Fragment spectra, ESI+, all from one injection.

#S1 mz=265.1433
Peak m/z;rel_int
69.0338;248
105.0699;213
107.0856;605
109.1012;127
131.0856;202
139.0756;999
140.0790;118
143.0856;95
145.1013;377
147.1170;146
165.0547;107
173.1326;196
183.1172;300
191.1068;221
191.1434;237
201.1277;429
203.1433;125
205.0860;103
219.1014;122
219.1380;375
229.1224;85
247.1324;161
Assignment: Ion formula C15H21O4+; adduct and structure open. It comes off at 3.6 min.
Peak assignments: 247.1324 = C15H19O3+ (loss of H2O); 229.1224 = C15H17O2+ (loss of 2 H2O); 219.1380 = C14H19O2+ (loss of CH2O2); 219.1014 = C13H15O3+ (loss of C2H6O); 205.0860 = C12H13O3+ (loss of C3H8O); 203.1433 = C14H19O+ (loss of CH2O3); 201.1277 = C14H17O+ (loss of CH2O2 + H2O); 191.1434 = C13H19O+ (loss of C2H2O3); 191.1068 = C12H15O2+ (loss of C3H6O2); 183.1172 = C14H15+ (loss of CH6O4); 173.1326 = C13H17+ (loss of C2H4O4); 165.0547 = C9H9O3+; 147.1170 = C11H15+; 145.1013 = C11H13+; 143.0856 = C11H11+; 139.0756 = C8H11O2+; 131.0856 = C10H11+; 109.1012 = C8H13+; 107.0856 = C8H11+; 105.0699 = C8H9+; 69.0338 = C4H5O+

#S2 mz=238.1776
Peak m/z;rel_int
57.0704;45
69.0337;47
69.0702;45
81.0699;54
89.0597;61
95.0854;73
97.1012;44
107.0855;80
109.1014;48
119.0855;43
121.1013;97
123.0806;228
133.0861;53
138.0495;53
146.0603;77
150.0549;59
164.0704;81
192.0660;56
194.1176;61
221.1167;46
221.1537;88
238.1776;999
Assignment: Ion formula C12H25NNaO2+; adduct and structure open. Another ion of the same compound would help confirm this. It comes off at 3.6 min.
Peak assignments: 238.1776 = precursor; 123.0806 = C8H11O+; 121.1013 = C9H13+; 119.0855 = C9H11+; 109.1014 = C8H13+; 107.0855 = C8H11+; 97.1012 = C7H13+; 95.0854 = C7H11+; 81.0699 = C6H9+; 69.0702 = C5H9+; 69.0337 = C4H5O+; 57.0704 = C4H9+

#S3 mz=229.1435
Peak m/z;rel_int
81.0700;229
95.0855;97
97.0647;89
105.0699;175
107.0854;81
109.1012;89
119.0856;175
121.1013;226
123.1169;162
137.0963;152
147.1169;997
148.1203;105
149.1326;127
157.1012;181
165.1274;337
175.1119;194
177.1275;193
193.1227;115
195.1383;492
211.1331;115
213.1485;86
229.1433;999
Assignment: [M+H]+ of C12H20O4. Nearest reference: FA 12:2;O2; the fit is partial. (fatty acid). It comes off at 3.6 min.
Peak assignments: 229.1433 = precursor; 193.1227 = C12H17O2+ (loss of 2 H2O); 175.1119 = C12H15O+ (loss of 3 H2O); 165.1274 = C11H17O+ (loss of CH2O2 + H2O); 157.1012 = C12H13+ (loss of H8O4); 147.1169 = C11H15+ (loss of CH6O4); 123.1169 = C9H15+; 121.1013 = C9H13+; 119.0856 = C9H11+; 109.1012 = C8H13+; 107.0854 = C8H11+; 105.0699 = C8H9+; 97.0647 = C6H9O+; 95.0855 = C7H11+; 81.0700 = C6H9+

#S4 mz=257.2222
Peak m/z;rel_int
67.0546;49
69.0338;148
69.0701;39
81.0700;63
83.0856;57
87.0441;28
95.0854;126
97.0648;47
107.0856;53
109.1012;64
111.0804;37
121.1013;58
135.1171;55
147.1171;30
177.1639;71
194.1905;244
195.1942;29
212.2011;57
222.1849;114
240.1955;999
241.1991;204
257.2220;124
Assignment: Ion formula C14H29N2O2+; adduct and structure open. It comes off at 3.7 min.
Structure candidates, most likely first: tetradecanediamide, NC(=O)CCCCCCCCCCCCC(N)=O as [M+H]+ (23%); 13-cyanotridecanoic acid, N#CCCCCCCCCCCCCC(=O)O as [M+NH4]+ (5%); other (72%)
Peak assignments: 257.2220 = precursor; 240.1955 = C14H26NO2+ (loss of NH3); 222.1849 = C14H24NO+ (loss of H2O + NH3); 212.2011 = C13H26NO+ (loss of CH3NO); 194.1905 = C13H24N+ (loss of CH5NO2); 177.1639 = C13H21+ (loss of CH8N2O2); 135.1171 = C10H15+; 121.1013 = C9H13+; 109.1012 = C8H13+; 107.0856 = C8H11+; 97.0648 = C6H9O+; 95.0854 = C7H11+; 83.0856 = C6H11+; 81.0700 = C6H9+; 69.0338 = C4H5O+; 67.0546 = C5H7+

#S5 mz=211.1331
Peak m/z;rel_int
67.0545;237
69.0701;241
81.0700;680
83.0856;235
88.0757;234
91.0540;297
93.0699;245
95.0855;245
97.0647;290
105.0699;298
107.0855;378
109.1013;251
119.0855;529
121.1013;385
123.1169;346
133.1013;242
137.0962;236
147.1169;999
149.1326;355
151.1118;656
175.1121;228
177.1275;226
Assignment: Ion formula C12H19O3+; adduct and structure open. It comes off at 3.7 min.
Peak assignments: 175.1121 = C12H15O+ (loss of 2 H2O); 151.1118 = C10H15O+ (loss of C2H4O2); 149.1326 = C11H17+ (loss of CH2O3); 147.1169 = C11H15+ (loss of CH2O2 + H2O); 137.0962 = C9H13O+ (loss of C3H6O2); 133.1013 = C10H13+ (loss of C2H6O3); 123.1169 = C9H15+ (loss of C3H4O3); 121.1013 = C9H13+ (loss of C3H6O3); 119.0855 = C9H11+ (loss of C3H8O3); 109.1013 = C8H13+; 107.0855 = C8H11+; 105.0699 = C8H9+; 97.0647 = C6H9O+; 95.0855 = C7H11+; 93.0699 = C7H9+; 91.0540 = C7H7+; 83.0856 = C6H11+; 81.0700 = C6H9+; 69.0701 = C5H9+; 67.0545 = C5H7+

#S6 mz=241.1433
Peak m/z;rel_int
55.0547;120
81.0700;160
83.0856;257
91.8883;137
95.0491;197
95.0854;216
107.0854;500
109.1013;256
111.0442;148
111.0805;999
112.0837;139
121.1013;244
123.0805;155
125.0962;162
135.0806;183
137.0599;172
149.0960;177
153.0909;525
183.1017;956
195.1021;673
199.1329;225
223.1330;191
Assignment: Likely formula C13H20O4 ([M+H]+, ion C13H21O4+). It comes off at 3.7 min.
Peak assignments: 223.1330 = C13H19O3+ (loss of H2O); 199.1329 = C11H19O3+ (loss of C2H2O); 195.1021 = C11H15O3+ (loss of C2H6O); 183.1017 = C10H15O3+ (loss of C3H6O); 153.0909 = C9H13O2+ (loss of C4H8O2); 149.0960 = C10H13O+ (loss of C3H8O3); 137.0599 = C8H9O2+; 135.0806 = C9H11O+; 125.0962 = C8H13O+; 123.0805 = C8H11O+; 121.1013 = C9H13+; 111.0805 = C7H11O+; 111.0442 = C6H7O2+; 109.1013 = C8H13+; 107.0854 = C8H11+; 95.0854 = C7H11+; 95.0491 = C6H7O+; 83.0856 = C6H11+; 81.0700 = C6H9+; 55.0547 = C4H7+

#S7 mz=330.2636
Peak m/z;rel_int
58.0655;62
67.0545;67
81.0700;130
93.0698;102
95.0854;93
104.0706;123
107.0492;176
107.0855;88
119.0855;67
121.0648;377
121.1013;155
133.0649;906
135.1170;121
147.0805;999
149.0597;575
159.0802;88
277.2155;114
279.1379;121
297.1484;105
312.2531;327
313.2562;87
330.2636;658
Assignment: Ion formula probably C18H36NO4+. It comes off at 3.7 min.
Peak assignments: 330.2636 = precursor; 312.2531 = C18H34NO3+ (loss of H2O); 277.2155 = C18H29O2+ (loss of 2 H2O + NH3); 159.0802 = C11H11O+; 149.0597 = C9H9O2+; 147.0805 = C10H11O+; 135.1170 = C10H15+; 133.0649 = C9H9O+; 121.1013 = C9H13+; 121.0648 = C8H9O+; 119.0855 = C9H11+; 107.0855 = C8H11+; 107.0492 = C7H7O+; 104.0706 = C4H10NO2+; 95.0854 = C7H11+; 93.0698 = C7H9+; 81.0700 = C6H9+; 67.0545 = C5H7+; 58.0655 = C3H8N+

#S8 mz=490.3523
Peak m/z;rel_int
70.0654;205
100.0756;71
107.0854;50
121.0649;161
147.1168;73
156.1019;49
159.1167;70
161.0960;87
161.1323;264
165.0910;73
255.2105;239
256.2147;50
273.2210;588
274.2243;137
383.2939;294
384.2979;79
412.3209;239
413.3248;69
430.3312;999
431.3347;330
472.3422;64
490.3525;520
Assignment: Likely formula C29H47NO5 ([M+H]+, ion C29H48NO5+). Likely class: Steroids and steroid derivatives. It comes off at 3.7 min.
Structure candidates for C29H47NO5 [M+H]+, most likely first: CC(=O)OC1CC(CO)CNC12OC1CC3C4CCC5CC(O)CCC5(C)C4CCC3(C)C1C2C (in silico) (15%); CC(=O)OC1CCC2(C)C(CCC3C2CCC2(C)C3CC3OC4(NCC(CO)CC4O)C(C)C32)C1 (in silico) (3%); other (82%)
Peak assignments: 490.3525 = precursor; 472.3422 = C29H46NO4+ (loss of H2O); 430.3312 = C27H44NO3+ (loss of C2H4O2); 412.3209 = C27H42NO2+ (loss of C2H6O3); 383.2939 = C26H39O2+; 273.2210 = C19H29O+; 255.2105 = C19H27+; 165.0910 = C10H13O2+; 161.1323 = C12H17+; 161.0960 = C11H13O+; 159.1167 = C12H15+; 156.1019 = C8H14NO2+; 147.1168 = C11H15+; 121.0649 = C8H9O+; 107.0854 = C8H11+; 100.0756 = C5H10NO+; 70.0654 = C4H8N+

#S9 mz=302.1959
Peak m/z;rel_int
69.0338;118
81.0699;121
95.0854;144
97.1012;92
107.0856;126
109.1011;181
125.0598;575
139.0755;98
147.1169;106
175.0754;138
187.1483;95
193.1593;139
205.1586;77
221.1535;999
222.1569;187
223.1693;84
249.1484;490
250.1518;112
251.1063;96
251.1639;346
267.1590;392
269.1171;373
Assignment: Likely formula C15H24O5 ([M+NH4]+, ion C15H28NO5+). It comes off at 3.7 min.
Peak assignments: 267.1590 = C15H23O4+ (loss of H2O + NH3); 249.1484 = C15H21O3+ (loss of 2 H2O + NH3); 223.1693 = C14H23O2+ (loss of CH5NO3); 221.1535 = C14H21O2+ (loss of CH7NO3); 205.1586 = C14H21O+ (loss of CH7NO4); 193.1593 = C13H21O+; 187.1483 = C14H19+; 147.1169 = C11H15+; 139.0755 = C8H11O2+; 125.0598 = C7H9O2+; 109.1011 = C8H13+; 107.0856 = C8H11+; 97.1012 = C7H13+; 95.0854 = C7H11+; 81.0699 = C6H9+; 69.0338 = C4H5O+

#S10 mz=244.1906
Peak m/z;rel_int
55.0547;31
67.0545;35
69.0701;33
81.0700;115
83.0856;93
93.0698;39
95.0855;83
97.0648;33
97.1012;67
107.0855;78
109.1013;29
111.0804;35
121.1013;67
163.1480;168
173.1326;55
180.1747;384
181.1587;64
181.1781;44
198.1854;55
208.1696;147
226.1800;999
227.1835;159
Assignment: Likely formula C13H25NO3 ([M+H]+, ion C13H26NO3+). Likely class: Fatty Acyls. It comes off at 3.8 min.
Structure candidates for C13H25NO3 [M+H]+, most likely first: 13-amino-13-oxotridecanoic acid, NC(=O)CCCCCCCCCCCC(=O)O (in silico) (21%); other (79%)
Peak assignments: 226.1800 = C13H24NO2+ (loss of H2O); 208.1696 = C13H22NO+ (loss of 2 H2O); 198.1854 = C12H24NO+ (loss of CH2O2); 181.1587 = C12H21O+ (loss of CH5NO2); 180.1747 = C12H22N+ (loss of CH2O2 + H2O); 173.1326 = C13H17+ (loss of H9NO3); 163.1480 = C12H19+ (loss of CH7NO3); 121.1013 = C9H13+; 107.0855 = C8H11+; 97.1012 = C7H13+; 95.0855 = C7H11+; 83.0856 = C6H11+; 81.0700 = C6H9+

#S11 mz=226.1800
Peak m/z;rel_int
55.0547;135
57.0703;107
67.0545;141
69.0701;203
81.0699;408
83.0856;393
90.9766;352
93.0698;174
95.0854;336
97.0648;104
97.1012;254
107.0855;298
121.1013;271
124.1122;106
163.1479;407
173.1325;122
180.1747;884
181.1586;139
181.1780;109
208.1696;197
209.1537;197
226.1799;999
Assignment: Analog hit: FA 13:1;O2 | [M+H-H2O]+ | delta -0.9840 | +HN -O. (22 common, 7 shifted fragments) Ion formula C13H24NO2+. Likely change: O replaced by NH (such as acid to amide). The scaffold is a hypothesis. Possibly an in-source product of S10. It comes off at 3.8 min.
Peak assignments: 226.1799 = precursor; 181.1586 = C12H21O+ (loss of CH3NO); 180.1747 = C12H22N+ (loss of CH2O2); 163.1479 = C12H19+ (loss of CH5NO2); 124.1122 = C8H14N+; 121.1013 = C9H13+; 107.0855 = C8H11+; 97.1012 = C7H13+; 97.0648 = C6H9O+; 95.0854 = C7H11+; 93.0698 = C7H9+; 83.0856 = C6H11+; 81.0699 = C6H9+; 69.0701 = C5H9+; 67.0545 = C5H7+; 57.0703 = C4H9+; 55.0547 = C4H7+

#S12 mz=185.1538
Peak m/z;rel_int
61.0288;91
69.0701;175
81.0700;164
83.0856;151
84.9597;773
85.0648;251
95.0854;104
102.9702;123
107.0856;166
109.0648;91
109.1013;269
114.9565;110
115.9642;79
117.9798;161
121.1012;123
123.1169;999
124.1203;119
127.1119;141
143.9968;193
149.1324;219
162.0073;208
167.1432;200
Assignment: Likely formula C11H20O2 ([M+H]+, ion C11H21O2+). It comes off at 3.8 min.
Peak assignments: 167.1432 = C11H19O+ (loss of H2O); 149.1324 = C11H17+ (loss of 2 H2O); 127.1119 = C8H15O+ (loss of C3H6O); 123.1169 = C9H15+ (loss of C2H6O2); 121.1012 = C9H13+ (loss of C2H8O2); 109.1013 = C8H13+ (loss of C3H8O2); 107.0856 = C8H11+ (loss of C3H10O2); 95.0854 = C7H11+ (loss of C4H10O2); 85.0648 = C5H9O+; 83.0856 = C6H11+; 81.0700 = C6H9+; 69.0701 = C5H9+; 61.0288 = C2H5O2+

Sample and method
Species: Homo sapiens
Instrument: Q Exactive
Clinical group: schizophrenia
Method: positive mode, Q Exactive
Material: stool
Study: Schizophrenia and aging study
